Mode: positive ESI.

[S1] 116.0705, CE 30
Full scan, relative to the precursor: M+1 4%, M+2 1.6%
strong (>30%): 70.0651 [C4H8N+] 116.0706 [C5H10NO2+ precursor]
weak (<5%): 71.0684
-> The ion is C5H10NO2+. Possibly formed in the source. RT = 3.0 min

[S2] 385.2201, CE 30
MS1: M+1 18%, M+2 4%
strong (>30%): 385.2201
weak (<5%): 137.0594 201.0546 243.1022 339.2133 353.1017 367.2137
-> Not annotated. RT = 3.1 min

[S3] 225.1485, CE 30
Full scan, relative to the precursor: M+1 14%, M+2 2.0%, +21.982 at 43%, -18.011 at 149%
strong (>30%): 99.0440 [C5H7O2+] 121.1012 [C9H13+] 137.0961 [C9H13O+] 149.0961 [C10H13O+] 189.1275 [C13H17O+] 207.1382 [C13H19O2+] 225.1489 [C13H21O3+ precursor]
medium (5-30%): 71.0492 [C4H7O+] 81.0699 [C6H9+] 83.0491 [C5H7O+] 93.0698 [C7H9+] 95.0854 [C7H11+] 97.0649 [C6H9O+] 105.0702 [C8H9+] 107.0856 [C8H11+] 109.0648 [C7H9O+] 109.1013 [C8H13+] 119.0856 [C9H11+] 123.0804 [C8H11O+] 123.1168 [C9H15+] 147.1167 [C11H15+] 151.1119 [C10H15O+] 161.1326 [C12H17+] 165.1275 [C11H17O+] 167.1067 [C10H15O2+] 171.1171 [C13H15+] 183.1380 [C11H19O2+] 208.1330
-> The ion is C13H21O3+. RT = 3.1 min

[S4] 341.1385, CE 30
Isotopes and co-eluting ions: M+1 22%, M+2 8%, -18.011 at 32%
strong (>30%): 151.0754 [C9H11O2+] 161.0598 [C10H9O2+]
medium (5-30%): 137.0600 [C8H9O2+] 147.0442 [C9H7O2+] 162.0643 167.0703 [C9H11O3+] 173.0598 [C11H9O2+] 175.0756 [C11H11O2+] 176.0831 177.0903 [C11H13O2+] 187.0753 [C12H11O2+] 249.0901 [C17H13O2+] 281.1173 [C18H17O3+] 309.1127 [C19H17O4+] 311.1276 [C19H19O4+] 323.1288 [C20H19O4+] 323.1840 341.1410 [C20H21O5+ precursor]
weak (<5%): 129.0698 [C10H9+] 152.0573 152.0795 185.0604 [C12H9O2+] 203.0700 [C12H11O3+] 277.0865 [C18H13O3+] 280.1093 292.1086 293.1159 305.1176 [C20H17O3+]
-> The ion is C20H21O5+. RT = 3.1 min

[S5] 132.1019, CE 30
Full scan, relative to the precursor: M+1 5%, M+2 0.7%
strong (>30%): 86.0964 [C5H12N+]
medium (5-30%): 132.1019 [C6H14NO2+ precursor]
weak (<5%): 87.0996 105.0698
-> Ion C6H14NO2+, likely [M+H]+ of C6H13NO2; structure open. RT = 3.1 min.
Ranked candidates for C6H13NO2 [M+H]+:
- 2-(propylamino)propanoic acid, CCCNC(C)C(=O)O, p=0.07
- Leucine, CC(C)CC(N)C(=O)O, p=0.07
- not listed, p=0.86

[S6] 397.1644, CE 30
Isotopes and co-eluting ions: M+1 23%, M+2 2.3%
strong (>30%): 137.0597 [C8H9O2+] 273.1126 [C16H17O4+] 397.1625 [C23H25O6+ precursor]
medium (5-30%): 136.0618 151.0755 [C9H11O2+] 161.0598 [C10H9O2+] 202.0602 213.0911 [C14H13O2+] 215.1066 [C14H15O2+] 225.0915 [C15H13O2+] 243.1019 [C15H15O3+] 255.1024 [C16H15O3+] 274.1173 307.0960 [C19H15O4+] 308.1042 321.1104 335.1278 [C21H19O4+] 349.1438 [C22H21O4+] 351.1219 [C21H19O5+] 354.1466 [C21H22O5+•] 367.1577 379.1552 [C23H23O5+]
weak (<5%): 187.0761 [C12H11O2+] 191.0700 [C11H11O3+] 199.0755 [C13H11O2+] 317.1171 [C21H17O3+] 336.1363 339.1205
-> The ion is C23H25O6+. RT = 3.1 min

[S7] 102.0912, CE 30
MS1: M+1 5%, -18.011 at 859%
strong (>30%): 60.0444 [C2H6NO+] 84.0807 [C5H10N+] 102.0913 [C5H12NO+ precursor]
medium (5-30%): 56.0495 [C3H6N+] 57.0700 [C4H9+] 58.0652 [C3H8N+] 70.0126 79.0179 85.0648 [C5H9O+] 86.0964
weak (<5%): 41.0386 42.0339 [C2H4N+] 43.0179 43.0542 44.0495 45.0335 56.9648 59.0493 59.0604 61.0074 74.0602 77.0204 84.0445 85.0285 86.0256 88.0231 99.0333 100.0413
-> The ion is C5H12NO+. Possibly formed in the source. RT = 3.0 min

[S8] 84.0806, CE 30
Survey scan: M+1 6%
strong (>30%): 42.0338 [C2H4N+]
medium (5-30%): 43.0543 [C3H7+] 55.0543 [C4H7+] 84.0808 [C5H10N+ precursor]
weak (<5%): 41.0386 59.0492
-> The ion is C5H10N+. Possibly formed in the source. RT = 3.0 min

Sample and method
Organism or sample type: Medicago sativa (alfalfa silage)
Instrument: Thermo Orbitrap Exploris 120
Sample: treatment: Lactiplantibacillus plantarum BX62 inoculation; material: alfalfa silage; method: positive mode; sample source: BX62 Silage; chromatography: Reversed phase; Phenomenex Kinetex HILIC (50 x 2.1 mm, 2.6 μm); factor: BX62 inoculation
Dataset: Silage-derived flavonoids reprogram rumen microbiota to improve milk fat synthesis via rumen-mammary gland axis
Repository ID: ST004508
